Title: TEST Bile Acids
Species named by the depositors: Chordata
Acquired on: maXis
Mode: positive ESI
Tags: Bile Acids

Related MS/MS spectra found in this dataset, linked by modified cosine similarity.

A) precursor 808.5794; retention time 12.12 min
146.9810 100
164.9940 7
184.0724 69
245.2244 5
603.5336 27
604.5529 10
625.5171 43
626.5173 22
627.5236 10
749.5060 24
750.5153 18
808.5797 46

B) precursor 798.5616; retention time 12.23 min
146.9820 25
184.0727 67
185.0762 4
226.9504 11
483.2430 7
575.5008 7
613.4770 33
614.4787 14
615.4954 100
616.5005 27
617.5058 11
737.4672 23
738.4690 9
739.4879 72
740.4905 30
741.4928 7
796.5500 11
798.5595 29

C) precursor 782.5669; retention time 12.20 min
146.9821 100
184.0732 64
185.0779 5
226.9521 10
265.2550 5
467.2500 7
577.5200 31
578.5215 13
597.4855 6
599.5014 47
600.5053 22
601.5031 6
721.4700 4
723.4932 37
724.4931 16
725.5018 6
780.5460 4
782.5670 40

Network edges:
A = C +C2H2 (26.0125)
B = C +O (15.9947)

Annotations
C: Ion C42H82NNaO8P+, likely [M+Na]+ of C42H82NO8P; structure open. Class: Glycerophospholipids.
A: Formula only (level 4): C44H84NO8P, [M+Na]+.
B: [M+Na]+ of PC 34:1;O, C42H82NO9P.
